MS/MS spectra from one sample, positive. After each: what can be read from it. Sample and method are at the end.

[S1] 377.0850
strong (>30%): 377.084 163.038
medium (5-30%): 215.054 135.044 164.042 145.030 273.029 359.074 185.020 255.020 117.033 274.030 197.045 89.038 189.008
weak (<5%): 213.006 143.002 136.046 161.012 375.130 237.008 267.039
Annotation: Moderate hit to Chlorogenic Acid, OC(=O)C1(O)CC(O)C(O)C(OC(=O)C=Cc2ccc(O)c(O)c2)C1; C16H18O9 as [M+Na]+. The formula is firmer than the structure. Alternative with the same formula: Cryptochlorogenic acid (O=C(C=Cc1ccc(O)c(O)c1)OC1C(O)CC(O)(C(=O)O)CC1O). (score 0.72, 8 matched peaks). RT = 125 s.
Assigned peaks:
m/z 117.033 C8H5O+
m/z 135.044 C8H7O2+
m/z 145.030 C9H5O2+
m/z 163.038 C9H7O3+
m/z 185.020 C9H6NaO3+ loss of C7H12O6
m/z 197.045 C9H9O5+ loss of C7H9NaO4
m/z 215.054 C7H12NaO6+ loss of C9H6O3
m/z 377.084 C16H18NaO9+ precursor

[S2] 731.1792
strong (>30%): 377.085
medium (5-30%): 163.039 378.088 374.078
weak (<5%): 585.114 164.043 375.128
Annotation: The ion is C32H36NaO18+. RT = 128 s.
Assigned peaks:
m/z 163.039 C9H7O3+

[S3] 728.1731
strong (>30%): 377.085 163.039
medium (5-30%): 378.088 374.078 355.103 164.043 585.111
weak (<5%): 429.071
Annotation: No confident match or formula. RT = 130 s

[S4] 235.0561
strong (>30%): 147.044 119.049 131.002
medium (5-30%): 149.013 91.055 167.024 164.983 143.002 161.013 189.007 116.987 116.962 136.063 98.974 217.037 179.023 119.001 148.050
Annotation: Not annotated. RT = 148 s

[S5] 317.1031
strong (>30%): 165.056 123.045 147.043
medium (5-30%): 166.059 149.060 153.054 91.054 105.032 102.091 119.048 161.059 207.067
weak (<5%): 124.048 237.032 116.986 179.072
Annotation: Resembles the [M+H]+ spectrum of 3`,4,4`,5,7-Pentahydroxyflavan (Oc1cc(O)c2c(c1)OC(c1ccc(O)c(O)c1)CC2O, m/z 291.0863); the precursor differs by +C2H2. Formula C17H16O6, [M+H]+. The link is tentative. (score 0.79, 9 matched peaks). RT = 150 s.
Assigned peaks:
m/z 91.054 C7H7+
m/z 123.045 C7H7O2+ loss of C10H10O4
m/z 147.043 C9H7O2+ loss of C8H10O4
m/z 149.060 C9H9O2+ loss of C8H8O4
m/z 153.054 C8H9O3+ loss of C9H8O3
m/z 161.059 C10H9O2+ loss of C7H8O4
m/z 165.056 C9H9O3+ loss of C8H8O3
m/z 207.067 C11H11O4+ loss of C6H6O2

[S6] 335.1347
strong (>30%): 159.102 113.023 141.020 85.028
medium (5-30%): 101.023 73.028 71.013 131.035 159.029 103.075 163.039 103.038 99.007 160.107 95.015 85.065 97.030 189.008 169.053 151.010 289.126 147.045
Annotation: The ion is C14H23O9+. RT = 155 s.
Assigned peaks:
m/z 71.013 C3H3O2+
m/z 73.028 C3H5O2+
m/z 85.028 C4H5O2+
m/z 85.065 C5H9O+
m/z 97.030 C5H5O2+
m/z 99.007 C4H3O3+
m/z 101.023 C4H5O3+
m/z 103.038 C4H7O3+
m/z 103.075 C5H11O2+
m/z 113.023 C5H5O3+
m/z 131.035 C5H7O4+
m/z 141.020 C6H5O4+ loss of C8H18O5
m/z 147.045 C9H7O2+ loss of C5H16O7
m/z 159.029 C6H7O5+ loss of C8H16O4
m/z 159.102 C8H15O3+ loss of C6H8O6
m/z 163.039 C9H7O3+ loss of C5H16O6

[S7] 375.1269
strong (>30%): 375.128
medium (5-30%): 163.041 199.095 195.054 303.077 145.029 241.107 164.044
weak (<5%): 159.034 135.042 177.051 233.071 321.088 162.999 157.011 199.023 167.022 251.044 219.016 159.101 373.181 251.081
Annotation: Ion C14H24NaO10+, likely [M+Na]+ of C14H24O10; structure open. RT = 155 s.
Assigned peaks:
m/z 135.042 C6H8NaO2+
m/z 145.029 C9H5O2+
m/z 157.011 C4H6NaO5+
m/z 159.101 C8H15O3+
m/z 163.041 C9H7O3+
m/z 199.095 C8H16NaO4+ loss of C6H8O6
m/z 219.016 C7H7O8+ loss of C7H17NaO2
m/z 375.128 C14H24NaO10+ precursor

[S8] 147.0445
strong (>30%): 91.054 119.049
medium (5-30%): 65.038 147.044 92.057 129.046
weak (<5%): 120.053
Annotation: The ion is C9H7O2+. RT = 161 s.
Assigned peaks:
m/z 65.038 C5H5+ loss of C4H2O2
m/z 91.054 C7H7+ loss of C2O2
m/z 119.049 C8H7O+ loss of CO
m/z 147.044 C9H7O2+ precursor

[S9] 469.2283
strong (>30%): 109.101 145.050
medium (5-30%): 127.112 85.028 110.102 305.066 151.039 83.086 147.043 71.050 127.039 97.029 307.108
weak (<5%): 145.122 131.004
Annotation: The ion is C20H37O12+. Likely class: Fatty Acyls. RT = 165 s.
Assigned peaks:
m/z 71.050 C4H7O+
m/z 83.086 C6H11+
m/z 85.028 C4H5O2+
m/z 97.029 C5H5O2+
m/z 109.101 C8H13+
m/z 127.039 C6H7O3+
m/z 127.112 C8H15O+
m/z 145.050 C6H9O4+
m/z 145.122 C8H17O2+
m/z 147.043 C9H7O2+
m/z 151.039 C8H7O3+

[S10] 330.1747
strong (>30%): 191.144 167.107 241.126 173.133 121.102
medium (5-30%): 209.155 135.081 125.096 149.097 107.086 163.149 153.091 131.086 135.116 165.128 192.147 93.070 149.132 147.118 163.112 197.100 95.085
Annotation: The ion is C16H28NO4S+. RT = 166 s.
Assigned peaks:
m/z 93.070 C7H9+
m/z 95.085 C7H11+
m/z 107.086 C8H11+
m/z 121.102 C9H13+
m/z 125.096 C8H13O+
m/z 131.086 C10H11+ loss of C6H17NO4S
m/z 135.081 C9H11O+ loss of C7H17NO3S
m/z 135.116 C10H15+ loss of C6H13NO4S
m/z 147.118 C11H15+ loss of C5H13NO4S
m/z 149.097 C10H13O+ loss of C6H15NO3S
m/z 149.132 C11H17+ loss of C5H11NO4S
m/z 153.091 C9H13O2+ loss of C7H15NO2S
m/z 163.112 C11H15O+ loss of C5H13NO3S
m/z 163.149 C12H19+ loss of C4H9NO4S
m/z 165.128 C11H17O+ loss of C5H11NO3S
m/z 167.107 C10H15O2+ loss of C6H13NO2S
m/z 173.133 C13H17+ loss of C3H11NO4S
m/z 191.144 C13H19O+ loss of C3H9NO3S
m/z 197.100 C11H17OS+ loss of C5H11NO3
m/z 209.155 C13H21O2+ loss of C3H7NO2S
m/z 241.126 C13H21O2S+ loss of C3H7NO2

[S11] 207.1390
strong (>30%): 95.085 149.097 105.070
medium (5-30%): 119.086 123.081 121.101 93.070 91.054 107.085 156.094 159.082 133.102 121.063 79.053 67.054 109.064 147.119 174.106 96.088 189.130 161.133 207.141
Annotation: The ion is C13H19O2+. RT = 170 s.
Assigned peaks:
m/z 67.054 C5H7+ loss of C8H12O2
m/z 79.053 C6H7+ loss of C7H12O2
m/z 91.054 C7H7+ loss of C6H12O2
m/z 93.070 C7H9+ loss of C6H10O2
m/z 95.085 C7H11+ loss of C6H8O2
m/z 105.070 C8H9+ loss of C5H10O2
m/z 107.085 C8H11+ loss of C5H8O2
m/z 109.064 C7H9O+ loss of C6H10O
m/z 119.086 C9H11+ loss of C4H8O2
m/z 121.101 C9H13+ loss of C4H6O2
m/z 123.081 C8H11O+ loss of C5H8O
m/z 133.102 C10H13+ loss of C3H6O2
m/z 149.097 C10H13O+ loss of C3H6O
m/z 159.082 C11H11O+ loss of C2H8O
m/z 161.133 C12H17+ loss of CH2O2
m/z 207.141 C13H19O2+ precursor

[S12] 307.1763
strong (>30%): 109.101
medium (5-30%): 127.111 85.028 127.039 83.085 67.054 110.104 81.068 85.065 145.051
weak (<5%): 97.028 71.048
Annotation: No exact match. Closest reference: 2-(hydroxymethyl)-6-[4-(hydroxymethyl)-1-propan-2-ylcyclohex-3-en-1-yl]oxyoxane-3,4,5-triol, CC(C)C1(OC2OC(CO)C(O)C(O)C2O)CC=C(CO)CC1 ([M+H]+ 333.1908), shifted by -26.0157 (-C2H2). Formula C14H26O7, [M+H]+. The link is tentative. RT = 172 s.
Assigned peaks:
m/z 67.054 C5H7+
m/z 71.048 C4H7O+
m/z 83.085 C6H11+
m/z 85.028 C4H5O2+
m/z 97.028 C5H5O2+
m/z 109.101 C8H13+ loss of C6H14O7
m/z 127.039 C6H7O3+ loss of C8H20O4
m/z 127.111 C8H15O+ loss of C6H12O6
m/z 145.051 C6H9O4+ loss of C8H18O3

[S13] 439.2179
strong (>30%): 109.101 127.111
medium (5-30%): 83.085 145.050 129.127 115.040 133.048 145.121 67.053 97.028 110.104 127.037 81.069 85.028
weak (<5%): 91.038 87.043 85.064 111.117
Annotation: Ion C19H35O11+, likely [M+H]+ of C19H34O11; structure open. RT = 175 s.
Assigned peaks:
m/z 67.053 C5H7+
m/z 81.069 C6H9+
m/z 83.085 C6H11+
m/z 85.028 C4H5O2+
m/z 87.043 C4H7O2+
m/z 91.038 C3H7O3+
m/z 97.028 C5H5O2+
m/z 109.101 C8H13+
m/z 115.040 C5H7O3+
m/z 127.111 C8H15O+
m/z 129.127 C8H17O+
m/z 145.050 C6H9O4+

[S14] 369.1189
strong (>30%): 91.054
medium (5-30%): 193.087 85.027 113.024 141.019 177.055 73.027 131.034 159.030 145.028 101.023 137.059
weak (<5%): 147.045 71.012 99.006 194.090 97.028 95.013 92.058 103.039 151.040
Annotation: The ion is C17H21O9+. RT = 176 s.
Assigned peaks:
m/z 71.012 C3H3O2+
m/z 91.054 C7H7+
m/z 95.013 C5H3O2+
m/z 97.028 C5H5O2+
m/z 101.023 C4H5O3+
m/z 113.024 C5H5O3+
m/z 131.034 C5H7O4+
m/z 137.059 C8H9O2+
m/z 141.019 C6H5O4+
m/z 145.028 C9H5O2+
m/z 147.045 C9H7O2+
m/z 159.030 C6H7O5+
m/z 177.055 C10H9O3+ loss of C7H12O6
m/z 193.087 C11H13O3+ loss of C6H8O6

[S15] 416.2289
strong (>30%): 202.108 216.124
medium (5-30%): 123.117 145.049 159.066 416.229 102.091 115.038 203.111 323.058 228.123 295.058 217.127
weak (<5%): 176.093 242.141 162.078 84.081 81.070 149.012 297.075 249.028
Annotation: Ion C20H34NO8+, likely [M+H]+ of C20H33NO8; structure open. RT = 176 s.
Assigned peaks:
m/z 102.091 C5H12NO+
m/z 115.038 C5H7O3+
m/z 123.117 C9H15+
m/z 145.049 C6H9O4+
m/z 159.066 C7H11O4+
m/z 176.093 C7H14NO4+
m/z 202.108 C9H16NO4+
m/z 216.124 C10H18NO4+
m/z 228.123 C11H18NO4+ loss of C9H16O4
m/z 242.141 C12H20NO4+ loss of C8H14O4
m/z 416.229 C20H34NO8+ precursor
Ranked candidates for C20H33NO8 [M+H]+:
COC(=O)CCC(=O)OC1CC(C)(C)N(CCOC(=O)CCC(=O)O)C(C)(C)C1 (in silico) 21%
not listed 79%

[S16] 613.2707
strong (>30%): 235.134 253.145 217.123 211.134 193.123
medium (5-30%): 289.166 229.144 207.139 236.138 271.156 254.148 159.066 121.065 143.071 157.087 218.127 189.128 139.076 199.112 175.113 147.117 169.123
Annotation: The ion is C26H45O16+. RT = 184 s.
Assigned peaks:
m/z 121.065 C8H9O+
m/z 139.076 C8H11O2+
m/z 143.071 C7H11O3+
m/z 147.117 C11H15+
m/z 157.087 C8H13O3+
m/z 159.066 C7H11O4+
m/z 169.123 C10H17O2+
m/z 175.113 C12H15O+
m/z 189.128 C13H17O+
m/z 193.123 C12H17O2+
m/z 199.112 C14H15O+
m/z 207.139 C13H19O2+
m/z 211.134 C12H19O3+
m/z 217.123 C14H17O2+
m/z 229.144 C12H21O4+
m/z 235.134 C14H19O3+
m/z 253.145 C14H21O4+
m/z 271.156 C14H23O5+
m/z 289.166 C14H25O6+

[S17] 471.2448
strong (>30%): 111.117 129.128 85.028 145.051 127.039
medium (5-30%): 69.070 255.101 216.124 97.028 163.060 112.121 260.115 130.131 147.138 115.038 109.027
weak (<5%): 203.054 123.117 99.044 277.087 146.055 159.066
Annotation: C20H38O12, [M+H]+: O1C(CO)C(O)C(O)C(O)C1OC1C(OCCC(O)CCC(C)C)OC(CO)C(O)C1O or an isomer (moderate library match). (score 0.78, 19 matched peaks). RT = 186 s.
Assigned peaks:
m/z 85.028 C4H5O2+
m/z 97.028 C5H5O2+
m/z 99.044 C5H7O2+
m/z 111.117 C8H15+
m/z 115.038 C5H7O3+
m/z 127.039 C6H7O3+
m/z 129.128 C8H17O+
m/z 145.051 C6H9O4+
m/z 147.138 C8H19O2+
m/z 163.060 C6H11O5+

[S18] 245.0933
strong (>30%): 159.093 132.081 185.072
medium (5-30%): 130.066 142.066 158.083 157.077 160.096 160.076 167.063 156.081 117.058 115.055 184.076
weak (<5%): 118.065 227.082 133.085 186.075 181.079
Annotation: The ion is C13H13N2O3+. RT = 186 s.
Assigned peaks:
m/z 115.055 C9H7+ loss of C4H6N2O3
m/z 118.065 C8H8N+ loss of C5H5NO3
m/z 130.066 C9H8N+ loss of C4H5NO3
m/z 132.081 C9H10N+ loss of C4H3NO3
m/z 142.066 C10H8N+ loss of C3H5NO3
m/z 156.081 C11H10N+ loss of C2H3NO3
m/z 157.077 C10H9N2+ loss of C3H4O3
m/z 159.093 C10H11N2+ loss of C3H2O3
m/z 160.076 C10H10NO+ loss of C3H3NO2
m/z 184.076 C12H10NO+ loss of CH3NO2
m/z 185.072 C11H9N2O+ loss of C2H4O2
m/z 227.082 C13H11N2O2+ loss of H2O

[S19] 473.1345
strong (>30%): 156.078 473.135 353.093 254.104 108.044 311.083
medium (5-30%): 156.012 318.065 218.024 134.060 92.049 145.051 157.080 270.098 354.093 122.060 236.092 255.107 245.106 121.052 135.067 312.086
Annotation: Ion C18H25N4O9S+, likely [M+H]+ of C18H24N4O9S; structure open. Likely class: Benzene and substituted derivatives. RT = 190 s.
Assigned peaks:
m/z 92.049 C6H6N+
m/z 108.044 C6H6NO+
m/z 122.060 C7H8NO+
m/z 134.060 C8H8NO+
m/z 135.067 C6H7N4+
m/z 156.012 C6H6NO2S+
m/z 156.078 C6H10N3O2+
m/z 236.092 C12H14NO4+
m/z 254.104 C12H16NO5+
m/z 270.098 C12H16NO6+
m/z 311.083 C12H15N4O4S+ loss of C6H10O5
m/z 318.065 C12H16NO7S+ loss of C6H9N3O2
m/z 473.135 C18H25N4O9S+ precursor
Ranked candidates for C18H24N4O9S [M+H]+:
COc1cc(NS(=O)(=O)c2ccc(NC3OC(CO)C(O)C(O)C3O)cc2)nc(OC)n1 (in silico) 18%
not listed 82%

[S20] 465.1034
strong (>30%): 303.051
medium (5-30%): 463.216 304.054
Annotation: The ion is C21H21O12+. Likely class: Flavonoids. RT = 196 s.
Assigned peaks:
m/z 303.051 C15H11O7+ loss of C6H10O5

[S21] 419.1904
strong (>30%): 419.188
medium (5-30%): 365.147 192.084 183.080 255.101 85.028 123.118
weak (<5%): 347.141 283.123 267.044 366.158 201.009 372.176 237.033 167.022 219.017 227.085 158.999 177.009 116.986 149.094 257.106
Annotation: No confident match or formula. RT = 197 s

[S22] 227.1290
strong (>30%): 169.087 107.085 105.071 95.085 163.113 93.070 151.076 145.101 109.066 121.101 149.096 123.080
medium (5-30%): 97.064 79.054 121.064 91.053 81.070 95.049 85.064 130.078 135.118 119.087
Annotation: Ion C12H19O4+, likely [M+H]+ of C12H18O4; structure open. RT = 200 s.
Assigned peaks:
m/z 79.054 C6H7+ loss of C6H12O4
m/z 81.070 C6H9+ loss of C6H10O4
m/z 85.064 C5H9O+ loss of C7H10O3
m/z 91.053 C7H7+ loss of C5H12O4
m/z 93.070 C7H9+ loss of C5H10O4
m/z 95.049 C6H7O+ loss of C6H12O3
m/z 95.085 C7H11+ loss of C5H8O4
m/z 97.064 C6H9O+ loss of C6H10O3
m/z 105.071 C8H9+ loss of C4H10O4
m/z 107.085 C8H11+ loss of C4H8O4
m/z 109.066 C7H9O+ loss of C5H10O3
m/z 119.087 C9H11+ loss of C3H8O4
m/z 121.064 C8H9O+ loss of C4H10O3
m/z 121.101 C9H13+ loss of C3H6O4
m/z 123.080 C8H11O+ loss of C4H8O3
m/z 135.118 C10H15+ loss of C2H4O4
m/z 145.101 C11H13+ loss of CH6O4
m/z 149.096 C10H13O+ loss of C2H6O3
m/z 151.076 C9H11O2+ loss of C3H8O2
m/z 163.113 C11H15O+ loss of CH2O2 + H2O
m/z 169.087 C9H13O3+ loss of C3H6O

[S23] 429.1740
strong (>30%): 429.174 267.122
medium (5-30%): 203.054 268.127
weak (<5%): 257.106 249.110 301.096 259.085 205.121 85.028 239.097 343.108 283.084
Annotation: Ion C18H30NaO10+, likely [M+Na]+ of C18H30O10; structure open. RT = 200 s.
Assigned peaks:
m/z 85.028 C4H5O2+
m/z 205.121 C11H18NaO2+
m/z 249.110 C12H18NaO4+ loss of C6H12O6
m/z 267.122 C12H20NaO5+ loss of C6H10O5
m/z 429.174 C18H30NaO10+ precursor
Ranked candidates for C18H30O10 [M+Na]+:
CC(CC=CCC(C)C(CC(=O)O)OC1OC(CO)C(O)C(O)C1O)C(=O)O 11%
not listed 89%

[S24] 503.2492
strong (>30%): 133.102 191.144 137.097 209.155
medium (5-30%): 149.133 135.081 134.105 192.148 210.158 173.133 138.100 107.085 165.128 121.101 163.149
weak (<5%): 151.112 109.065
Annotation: The ion is C24H39O11+. Likely class: Fatty Acyls. RT = 204 s.
Assigned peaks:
m/z 107.085 C8H11+
m/z 121.101 C9H13+
m/z 133.102 C10H13+
m/z 135.081 C9H11O+
m/z 137.097 C9H13O+
m/z 149.133 C11H17+
m/z 151.112 C10H15O+
m/z 163.149 C12H19+
m/z 165.128 C11H17O+
m/z 173.133 C13H17+
m/z 191.144 C13H19O+
m/z 209.155 C13H21O2+

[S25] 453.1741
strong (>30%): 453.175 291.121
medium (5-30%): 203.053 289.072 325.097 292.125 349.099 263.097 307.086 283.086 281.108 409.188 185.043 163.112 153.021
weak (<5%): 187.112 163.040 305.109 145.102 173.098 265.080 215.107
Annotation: Ion C20H30NaO10+, likely [M+Na]+ of C20H30O10; structure open. RT = 214 s.
Assigned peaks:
m/z 145.102 C11H13+
m/z 163.040 C9H7O3+
m/z 163.112 C11H15O+
m/z 173.098 C12H13O+
m/z 185.043 C6H10NaO5+
m/z 187.112 C13H15O+
m/z 203.053 C6H12NaO6+
m/z 215.107 C14H15O2+
m/z 291.121 C14H20NaO5+ loss of C6H10O5
m/z 453.175 C20H30NaO10+ precursor

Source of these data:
Source given for the study: food metagenome
MS platform: maXis
Method: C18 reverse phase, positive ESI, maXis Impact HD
Strain: apple variety Ribston Pippen
Material: supernatant from apple juice
Time: day 0 of fermentation
Extract: methanol
Latitude and longitude as deposited: 33.07 N, 116.59 W
Data set: GFOP - Food - Plate1-26;28
Repository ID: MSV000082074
